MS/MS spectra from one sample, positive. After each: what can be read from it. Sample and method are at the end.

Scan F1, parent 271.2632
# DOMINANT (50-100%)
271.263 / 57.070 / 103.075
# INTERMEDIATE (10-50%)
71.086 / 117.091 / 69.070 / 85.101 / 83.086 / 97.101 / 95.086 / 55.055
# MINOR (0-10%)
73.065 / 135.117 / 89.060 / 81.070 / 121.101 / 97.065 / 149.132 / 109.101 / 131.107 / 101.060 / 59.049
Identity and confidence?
C17H35O2+; most likely C17H34O2 as [M+H]+. No structure assigned. Likely class: Fatty Acyls. Confidence 0.99. RT = 9.2 min.
Peak assignments: 55.055: C4H7+; 57.070: C4H9+; 59.049: C3H7O+; 69.070: C5H9+; 71.086: C5H11+; 73.065: C4H9O+; 81.070: C6H9+; 83.086: C6H11+; 85.101: C6H13+; 95.086: C7H11+; 97.065: C6H9O+; 97.101: C7H13+; 101.060: C5H9O2+; 103.075: C5H11O2+; 109.101: C8H13+; 117.091: C6H13O2+; 121.101: C9H13+; 131.107: C7H15O2+; 135.117: C10H15+; 149.132: C11H17+; 271.263: C17H35O2+ (precursor)
Candidates for C17H34O2 [M+H]+, with the chance of each: Methyl hexadecanoate, CCCCCCCCCCCCCCCC(=O)OC (0.38); something else (0.62)

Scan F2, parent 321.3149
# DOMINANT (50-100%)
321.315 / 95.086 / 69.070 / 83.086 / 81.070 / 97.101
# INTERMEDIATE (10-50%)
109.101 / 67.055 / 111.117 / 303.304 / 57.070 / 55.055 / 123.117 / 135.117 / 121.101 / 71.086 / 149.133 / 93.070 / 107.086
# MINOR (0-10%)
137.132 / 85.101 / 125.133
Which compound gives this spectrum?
Composition C22H41O+; not identified further. Confidence 1.00. RT = 9.0 min.
Peak assignments: 55.055: C4H7+; 57.070: C4H9+; 67.055: C5H7+; 69.070: C5H9+; 71.086: C5H11+; 81.070: C6H9+; 83.086: C6H11+; 85.101: C6H13+; 93.070: C7H9+; 95.086: C7H11+; 97.101: C7H13+; 107.086: C8H11+; 109.101: C8H13+; 111.117: C8H15+; 121.101: C9H13+; 123.117: C9H15+; 125.133: C9H17+; 135.117: C10H15+; 137.132: C10H17+; 149.133: C11H17+; 303.304: C22H39+ (H2O lost); 321.315: C22H41O+ (precursor)

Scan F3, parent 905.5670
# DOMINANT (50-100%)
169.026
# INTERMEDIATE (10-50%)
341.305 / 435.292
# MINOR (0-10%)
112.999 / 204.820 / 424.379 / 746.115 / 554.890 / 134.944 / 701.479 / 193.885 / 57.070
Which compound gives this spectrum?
Unknown. RT = 8.3 min

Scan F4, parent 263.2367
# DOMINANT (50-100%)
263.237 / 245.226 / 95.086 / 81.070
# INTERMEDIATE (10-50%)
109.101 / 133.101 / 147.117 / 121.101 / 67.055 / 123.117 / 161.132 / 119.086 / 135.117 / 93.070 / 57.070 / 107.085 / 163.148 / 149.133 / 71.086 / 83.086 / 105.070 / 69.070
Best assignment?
Composition C18H31O+; not identified further. Confidence 1.00. RT = 8.9 min.
Peak assignments: 57.070: C4H9+; 67.055: C5H7+; 69.070: C5H9+; 71.086: C5H11+; 81.070: C6H9+; 83.086: C6H11+; 93.070: C7H9+; 95.086: C7H11+; 105.070: C8H9+; 107.085: C8H11+; 109.101: C8H13+; 119.086: C9H11+; 121.101: C9H13+; 123.117: C9H15+; 133.101: C10H13+; 135.117: C10H15+; 147.117: C11H15+; 149.133: C11H17+; 161.132: C12H17+; 163.148: C12H19+; 245.226: C18H29+ (H2O lost); 263.237: C18H31O+ (precursor)

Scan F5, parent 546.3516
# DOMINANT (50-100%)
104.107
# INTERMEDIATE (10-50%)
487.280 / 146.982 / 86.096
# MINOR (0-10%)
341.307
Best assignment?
[M+Na]+ of LPC 18:0, C26H54NO7P; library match, given at the level the spectrum supports. Branching and the place of the chain on the backbone are not determined. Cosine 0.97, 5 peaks. RT = 8.4 min.
Peak assignments: 86.096: C5H12N+; 104.107: C5H14NO+; 146.982: C2H5NaO4P+; 487.280: C23H45NaO7P+ (C3H9N lost)

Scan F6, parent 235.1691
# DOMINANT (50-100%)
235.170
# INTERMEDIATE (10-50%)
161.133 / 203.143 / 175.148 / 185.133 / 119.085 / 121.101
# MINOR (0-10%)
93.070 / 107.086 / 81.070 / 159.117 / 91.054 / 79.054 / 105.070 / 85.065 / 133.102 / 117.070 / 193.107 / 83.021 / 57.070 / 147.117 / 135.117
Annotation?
Composition C15H23O2+; not identified further. Confidence 1.00. RT = 8.7 min.
Peak assignments: 57.070: C4H9+; 79.054: C6H7+; 81.070: C6H9+; 85.065: C5H9O+; 91.054: C7H7+; 93.070: C7H9+; 105.070: C8H9+; 107.086: C8H11+; 117.070: C9H9+; 119.085: C9H11+; 121.101: C9H13+; 133.102: C10H13+; 135.117: C10H15+; 147.117: C11H15+ (C4H8O2 lost); 159.117: C12H15+ (C3H8O2 lost); 161.133: C12H17+ (C3H6O2 lost); 175.148: C13H19+ (C2H4O2 lost); 185.133: C14H17+ (CH6O2 lost); 203.143: C14H19O+ (CH4O lost); 235.170: C15H23O2+ (precursor)

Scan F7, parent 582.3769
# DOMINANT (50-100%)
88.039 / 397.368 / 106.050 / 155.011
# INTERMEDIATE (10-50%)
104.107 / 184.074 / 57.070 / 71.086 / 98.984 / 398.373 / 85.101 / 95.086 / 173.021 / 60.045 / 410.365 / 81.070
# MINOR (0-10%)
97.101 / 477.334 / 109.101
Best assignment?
Lipid LPS 22:0 (C28H56NO9P, [M+H]+); chains and positions are not fixed. Confidence 0.93. RT = 8.5 min.
Peak assignments: 57.070: C4H9+; 60.045: C2H6NO+; 71.086: C5H11+; 81.070: C6H9+; 85.101: C6H13+; 88.039: C3H6NO2+; 95.086: C7H11+; 97.101: C7H13+; 98.984: H4O4P+; 104.107: C5H14NO+; 106.050: C3H8NO3+; 109.101: C8H13+; 155.011: C3H8O5P+; 173.021: C3H10O6P+; 184.074: C5H15NO4P+; 397.368: C25H49O3+; 477.334: C25H50O6P+

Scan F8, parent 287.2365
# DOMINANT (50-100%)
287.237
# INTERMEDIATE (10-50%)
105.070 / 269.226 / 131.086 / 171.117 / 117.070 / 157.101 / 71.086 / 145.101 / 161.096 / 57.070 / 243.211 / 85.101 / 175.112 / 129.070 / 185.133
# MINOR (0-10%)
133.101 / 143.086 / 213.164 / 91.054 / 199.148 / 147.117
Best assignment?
Composition C20H31O+; not identified further. Confidence 1.00. RT = 8.8 min.
Peak assignments: 57.070: C4H9+; 71.086: C5H11+; 85.101: C6H13+; 91.054: C7H7+; 105.070: C8H9+; 117.070: C9H9+; 129.070: C10H9+; 131.086: C10H11+; 133.101: C10H13+; 143.086: C11H11+; 145.101: C11H13+; 147.117: C11H15+; 157.101: C12H13+; 161.096: C11H13O+; 171.117: C13H15+; 175.112: C12H15O+; 185.133: C14H17+; 199.148: C15H19+ (C5H12O lost); 213.164: C16H21+ (C4H10O lost); 243.211: C18H27+ (C2H4O lost); 269.226: C20H29+ (H2O lost); 287.237: C20H31O+ (precursor)

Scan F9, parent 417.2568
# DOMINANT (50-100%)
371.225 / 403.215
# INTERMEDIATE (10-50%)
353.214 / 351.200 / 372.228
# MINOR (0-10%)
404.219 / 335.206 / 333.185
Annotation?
Unknown. RT = 8.9 min

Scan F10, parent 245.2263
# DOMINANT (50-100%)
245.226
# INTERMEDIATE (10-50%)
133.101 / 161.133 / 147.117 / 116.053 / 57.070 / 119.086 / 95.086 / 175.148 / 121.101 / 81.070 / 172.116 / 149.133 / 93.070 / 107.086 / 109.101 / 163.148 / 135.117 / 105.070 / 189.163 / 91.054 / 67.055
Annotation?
Composition C18H29+; not identified further. Confidence 1.00. RT = 8.9 min.
Peak assignments: 57.070: C4H9+; 67.055: C5H7+; 81.070: C6H9+; 91.054: C7H7+; 93.070: C7H9+; 95.086: C7H11+; 105.070: C8H9+; 107.086: C8H11+; 109.101: C8H13+; 119.086: C9H11+; 121.101: C9H13+; 133.101: C10H13+; 135.117: C10H15+; 147.117: C11H15+ (C7H14 lost); 149.133: C11H17+ (C7H12 lost); 161.133: C12H17+ (C6H12 lost); 163.148: C12H19+ (C6H10 lost); 175.148: C13H19+ (C5H10 lost); 189.163: C14H21+ (C4H8 lost); 245.226: C18H29+ (precursor)

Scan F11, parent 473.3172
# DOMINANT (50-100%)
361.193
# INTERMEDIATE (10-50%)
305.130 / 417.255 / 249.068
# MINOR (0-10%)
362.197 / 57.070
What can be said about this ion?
C29H46O3P+; most likely C29H45O3P as [M+H]+. No structure assigned. Confidence 0.93. RT = 9.1 min.
Peak assignments: 57.070: C4H9+; 249.068: C13H14O3P+; 305.130: C17H22O3P+; 361.193: C21H30O3P+; 417.255: C25H38O3P+ (C4H8 lost)
Candidates for C29H45O3P [M+H]+, with the chance of each: CC(C)(C)c1ccc(OP(C)(=O)Oc2ccc(C(C)(C)C)cc2C(C)(C)C)c(C(C)(C)C)c1 (0.25); bis(2,4-ditert-butylphenyl) methyl phosphite, COP(Oc1ccc(C(C)(C)C)cc1C(C)(C)C)Oc1ccc(C(C)(C)C)cc1C(C)(C)C (0.14); Cc1cc(C(C)(C)C)c(OP(O)Oc2ccc(C(C)(C)C)cc2C(C)(C)C)c(C(C)(C)C)c1 (0.11); something else (0.50)

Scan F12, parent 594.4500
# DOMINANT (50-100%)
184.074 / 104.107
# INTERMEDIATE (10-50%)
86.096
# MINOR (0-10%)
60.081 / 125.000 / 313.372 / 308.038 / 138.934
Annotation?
lysophosphatidylcholine; LPC 23:0; C31H64NO7P; [M+H]+. The spectrum gives chain length, not branching or attachment site. RT = 8.9 min.
Peak assignments: 60.081: C3H10N+; 86.096: C5H12N+; 104.107: C5H14NO+; 125.000: C2H6O4P+; 184.074: C5H15NO4P+

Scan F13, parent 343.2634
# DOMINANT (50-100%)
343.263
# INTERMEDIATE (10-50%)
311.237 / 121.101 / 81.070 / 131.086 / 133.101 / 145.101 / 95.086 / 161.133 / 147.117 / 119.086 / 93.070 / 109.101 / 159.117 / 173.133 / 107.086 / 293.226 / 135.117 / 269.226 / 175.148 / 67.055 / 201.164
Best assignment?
Composition C23H35O2+; not identified further. Confidence 1.00. RT = 8.6 min.
Peak assignments: 67.055: C5H7+; 81.070: C6H9+; 93.070: C7H9+; 95.086: C7H11+; 107.086: C8H11+; 109.101: C8H13+; 119.086: C9H11+; 121.101: C9H13+; 131.086: C10H11+; 133.101: C10H13+; 135.117: C10H15+; 145.101: C11H13+; 147.117: C11H15+; 159.117: C12H15+; 161.133: C12H17+; 173.133: C13H17+; 175.148: C13H19+; 201.164: C15H21+; 269.226: C20H29+ (C3H6O2 lost); 293.226: C22H29+ (CH6O2 lost); 311.237: C22H31O+ (CH4O lost); 343.263: C23H35O2+ (precursor)

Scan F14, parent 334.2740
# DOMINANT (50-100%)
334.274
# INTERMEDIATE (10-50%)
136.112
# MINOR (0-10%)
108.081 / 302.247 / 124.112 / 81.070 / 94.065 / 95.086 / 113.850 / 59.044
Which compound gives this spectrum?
Composition C21H36NO2+; not identified further. Confidence 1.00. RT = 8.5 min.
Peak assignments: 81.070: C6H9+; 94.065: C6H8N+; 95.086: C7H11+; 108.081: C7H10N+; 124.112: C8H14N+; 136.112: C9H14N+; 334.274: C21H36NO2+ (precursor)

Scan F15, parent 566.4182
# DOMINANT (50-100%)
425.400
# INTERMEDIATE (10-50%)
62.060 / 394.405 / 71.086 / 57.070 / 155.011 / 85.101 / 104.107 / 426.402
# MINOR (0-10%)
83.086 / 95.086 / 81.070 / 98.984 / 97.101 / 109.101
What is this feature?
lysophosphatidylethanolamine; LPE 24:0; C29H60NO7P; [M+H]+. RT = 8.9 min.
Peak assignments: 57.070: C4H9+; 62.060: C2H8NO+; 71.086: C5H11+; 81.070: C6H9+; 83.086: C6H11+; 85.101: C6H13+; 95.086: C7H11+; 97.101: C7H13+; 98.984: H4O4P+; 109.101: C8H13+; 155.011: C3H8O5P+; 394.405: C26H52NO+; 425.400: C27H53O3+

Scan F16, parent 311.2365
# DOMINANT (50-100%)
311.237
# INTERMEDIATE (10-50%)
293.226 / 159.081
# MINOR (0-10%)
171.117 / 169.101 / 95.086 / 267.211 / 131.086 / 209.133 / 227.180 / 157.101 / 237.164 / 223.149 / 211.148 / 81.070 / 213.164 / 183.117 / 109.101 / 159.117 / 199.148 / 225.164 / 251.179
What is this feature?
Composition C22H31O+; not identified further. Confidence 0.99. Co-elutes with F13, which gives this ion as a fragment: possibly formed in the source. RT = 8.6 min.
Peak assignments: 81.070: C6H9+; 95.086: C7H11+; 109.101: C8H13+; 131.086: C10H11+; 157.101: C12H13+; 159.081: C11H11O+; 159.117: C12H15+; 169.101: C13H13+; 171.117: C13H15+; 183.117: C14H15+; 199.148: C15H19+; 209.133: C16H17+; 211.148: C16H19+; 213.164: C16H21+ (C6H10O lost); 223.149: C17H19+ (C5H12O lost); 225.164: C17H21+ (C5H10O lost); 227.180: C17H23+ (C5H8O lost); 237.164: C18H21+ (C4H10O lost); 251.179: C19H23+ (C3H8O lost); 267.211: C20H27+ (C2H4O lost); 293.226: C22H29+ (H2O lost); 311.237: C22H31O+ (precursor)

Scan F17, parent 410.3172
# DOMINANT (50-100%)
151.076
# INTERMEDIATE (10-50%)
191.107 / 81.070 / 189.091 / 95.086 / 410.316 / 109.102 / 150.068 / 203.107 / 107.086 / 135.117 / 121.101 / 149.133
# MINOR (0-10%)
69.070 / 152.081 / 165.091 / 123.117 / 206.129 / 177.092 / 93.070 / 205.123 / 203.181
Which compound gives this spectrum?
Level 4: C28H42O2+. RT = 9.2 min.
Peak assignments: 69.070: C5H9+; 81.070: C6H9+; 93.070: C7H9+; 95.086: C7H11+; 107.086: C8H11+; 109.102: C8H13+; 121.101: C9H13+; 123.117: C9H15+; 135.117: C10H15+; 149.133: C11H17+; 150.068: C9H10O2+•; 151.076: C9H11O2+; 165.091: C10H13O2+; 177.092: C11H13O2+; 189.091: C12H13O2+; 191.107: C12H15O2+; 203.107: C13H15O2+; 205.123: C13H17O2+; 410.316: C28H42O2+ (precursor)

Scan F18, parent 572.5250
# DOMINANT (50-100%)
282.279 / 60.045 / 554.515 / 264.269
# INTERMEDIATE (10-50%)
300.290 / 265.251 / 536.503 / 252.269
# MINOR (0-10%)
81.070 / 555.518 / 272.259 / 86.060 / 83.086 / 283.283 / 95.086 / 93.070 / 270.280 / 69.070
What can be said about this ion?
Composition C34H70NO5+; not identified further. Likely class: Sphingolipids. Confidence 1.00. RT = 9.0 min.
Peak assignments: 60.045: C2H6NO+; 69.070: C5H9+; 81.070: C6H9+; 83.086: C6H11+; 86.060: C4H8NO+; 93.070: C7H9+; 95.086: C7H11+; 252.269: C17H34N+; 264.269: C18H34N+; 270.280: C17H36NO+; 272.259: C16H34NO2+; 282.279: C18H36NO+; 300.290: C18H38NO2+; 536.503: C34H66NO3+ (2 H2O lost); 554.515: C34H68NO4+ (H2O lost)

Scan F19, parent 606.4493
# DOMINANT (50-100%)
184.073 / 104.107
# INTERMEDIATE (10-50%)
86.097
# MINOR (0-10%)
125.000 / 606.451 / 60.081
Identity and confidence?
LPC 24:1, C32H64NO7P, [M+H]+; lysophosphatidylcholine by its class-specific fragments. RT = 8.4 min.
Peak assignments: 60.081: C3H10N+; 86.097: C5H12N+; 104.107: C5H14NO+; 125.000: C2H6O4P+; 184.073: C5H15NO4P+; 606.451: C32H65NO7P+ (precursor)

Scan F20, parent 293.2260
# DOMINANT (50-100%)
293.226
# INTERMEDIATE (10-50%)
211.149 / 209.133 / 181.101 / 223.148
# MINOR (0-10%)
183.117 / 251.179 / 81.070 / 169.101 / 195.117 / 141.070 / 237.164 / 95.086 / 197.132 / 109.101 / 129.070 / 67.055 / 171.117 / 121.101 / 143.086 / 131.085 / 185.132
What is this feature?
Composition C22H29+; not identified further. Another ion of the same compound would help confirm this. Confidence 0.97. RT = 8.6 min.
Peak assignments: 67.055: C5H7+; 81.070: C6H9+; 95.086: C7H11+; 109.101: C8H13+; 121.101: C9H13+; 129.070: C10H9+; 131.085: C10H11+; 141.070: C11H9+; 143.086: C11H11+; 169.101: C13H13+; 171.117: C13H15+; 181.101: C14H13+; 183.117: C14H15+; 185.132: C14H17+; 195.117: C15H15+ (C7H14 lost); 197.132: C15H17+ (C7H12 lost); 209.133: C16H17+ (C6H12 lost); 211.149: C16H19+ (C6H10 lost); 223.148: C17H19+ (C5H10 lost); 237.164: C18H21+ (C4H8 lost); 251.179: C19H23+ (C3H6 lost); 293.226: C22H29+ (precursor)

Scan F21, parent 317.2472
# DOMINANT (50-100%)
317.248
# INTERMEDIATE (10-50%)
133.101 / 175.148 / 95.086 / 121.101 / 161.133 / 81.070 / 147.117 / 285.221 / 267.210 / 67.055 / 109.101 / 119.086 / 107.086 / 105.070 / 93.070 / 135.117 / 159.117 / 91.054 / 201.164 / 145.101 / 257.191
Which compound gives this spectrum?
Composition C21H33O2+; not identified further. Confidence 1.00. RT = 8.4 min.
Peak assignments: 67.055: C5H7+; 81.070: C6H9+; 91.054: C7H7+; 93.070: C7H9+; 95.086: C7H11+; 105.070: C8H9+; 107.086: C8H11+; 109.101: C8H13+; 119.086: C9H11+; 121.101: C9H13+; 133.101: C10H13+; 135.117: C10H15+; 145.101: C11H13+; 147.117: C11H15+; 159.117: C12H15+; 161.133: C12H17+; 175.148: C13H19+; 201.164: C15H21+; 267.210: C20H27+ (CH6O2 lost); 285.221: C20H29O+ (CH4O lost); 317.248: C21H33O2+ (precursor)

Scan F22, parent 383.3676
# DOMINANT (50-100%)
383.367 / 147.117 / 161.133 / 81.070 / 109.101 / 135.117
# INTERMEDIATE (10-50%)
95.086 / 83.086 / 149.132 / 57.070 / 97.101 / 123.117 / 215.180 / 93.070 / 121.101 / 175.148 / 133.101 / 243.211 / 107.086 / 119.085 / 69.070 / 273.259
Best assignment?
Composition C28H47+; not identified further. Likely class: Steroids and steroid derivatives. Confidence 1.00. RT = 8.7 min.
Peak assignments: 57.070: C4H9+; 69.070: C5H9+; 81.070: C6H9+; 83.086: C6H11+; 93.070: C7H9+; 95.086: C7H11+; 97.101: C7H13+; 107.086: C8H11+; 109.101: C8H13+; 119.085: C9H11+; 121.101: C9H13+; 123.117: C9H15+; 133.101: C10H13+; 135.117: C10H15+; 147.117: C11H15+; 149.132: C11H17+; 161.133: C12H17+; 175.148: C13H19+; 215.180: C16H23+; 243.211: C18H27+; 273.259: C20H33+; 383.367: C28H47+ (precursor)
Candidates, with the chance of each: Campesterol, CC(C)C(C)CCC(C)C1CCC2C3CC=C4CC(O)CCC4(C)C3CCC12C as [M+H-H2O]+ (0.26); 6alpha-hydroxycampestanol, CC(C)C(C)CCC(C)C1CCC2C3CC(O)C4CC(O)CCC4(C)C3CCC12C as [M+H-2H2O]+ (0.04); something else (0.70)

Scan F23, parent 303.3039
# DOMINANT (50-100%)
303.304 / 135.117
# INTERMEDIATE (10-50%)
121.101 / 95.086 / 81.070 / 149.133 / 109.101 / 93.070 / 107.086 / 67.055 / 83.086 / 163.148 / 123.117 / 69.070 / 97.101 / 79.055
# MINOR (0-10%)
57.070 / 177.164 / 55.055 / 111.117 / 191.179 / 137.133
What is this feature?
Composition C22H39+; not identified further. May be an in-source fragment. Confidence 0.98. RT = 9.1 min.
Peak assignments: 55.055: C4H7+; 57.070: C4H9+; 67.055: C5H7+; 69.070: C5H9+; 79.055: C6H7+; 81.070: C6H9+; 83.086: C6H11+; 93.070: C7H9+; 95.086: C7H11+; 97.101: C7H13+; 107.086: C8H11+; 109.101: C8H13+; 111.117: C8H15+; 121.101: C9H13+; 123.117: C9H15+; 135.117: C10H15+; 137.133: C10H17+; 149.133: C11H17+; 163.148: C12H19+; 177.164: C13H21+; 191.179: C14H23+; 303.304: C22H39+ (precursor)

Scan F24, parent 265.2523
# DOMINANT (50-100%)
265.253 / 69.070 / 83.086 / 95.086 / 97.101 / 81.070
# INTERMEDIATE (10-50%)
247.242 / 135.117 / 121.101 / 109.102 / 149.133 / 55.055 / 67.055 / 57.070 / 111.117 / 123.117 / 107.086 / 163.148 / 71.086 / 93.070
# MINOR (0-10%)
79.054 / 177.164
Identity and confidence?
Lipid FA 18:1 (C18H34O2, [M+H-H2O]+), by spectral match. The chain is known only by its carbons and double bonds. RT = 8.4 min.
Peak assignments: 55.055: C4H7+; 57.070: C4H9+; 67.055: C5H7+; 69.070: C5H9+; 71.086: C5H11+; 79.054: C6H7+; 81.070: C6H9+; 83.086: C6H11+; 93.070: C7H9+; 95.086: C7H11+; 97.101: C7H13+; 107.086: C8H11+; 109.102: C8H13+; 111.117: C8H15+; 121.101: C9H13+; 123.117: C9H15+; 135.117: C10H15+; 149.133: C11H17+; 163.148: C12H19+; 177.164: C13H21+ (C5H12O lost); 247.242: C18H31+ (H2O lost); 265.253: C18H33O+ (precursor)

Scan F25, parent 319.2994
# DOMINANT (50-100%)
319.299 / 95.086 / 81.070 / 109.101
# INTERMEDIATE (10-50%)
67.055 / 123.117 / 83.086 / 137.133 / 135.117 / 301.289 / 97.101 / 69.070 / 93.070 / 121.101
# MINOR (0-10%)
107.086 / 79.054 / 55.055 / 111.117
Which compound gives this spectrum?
Composition C22H39O+; not identified further. Confidence 1.00. RT = 8.6 min.
Peak assignments: 55.055: C4H7+; 67.055: C5H7+; 69.070: C5H9+; 79.054: C6H7+; 81.070: C6H9+; 83.086: C6H11+; 93.070: C7H9+; 95.086: C7H11+; 97.101: C7H13+; 107.086: C8H11+; 109.101: C8H13+; 111.117: C8H15+; 121.101: C9H13+; 123.117: C9H15+; 135.117: C10H15+; 137.133: C10H17+; 301.289: C22H37+ (H2O lost); 319.299: C22H39O+ (precursor)

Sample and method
Source: Mus musculus
Acquired on: Q Exactive
Method: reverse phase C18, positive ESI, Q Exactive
Extract: methanol-water (1:1)
Title: ABX 3D Mouse Plates 1-16
Repository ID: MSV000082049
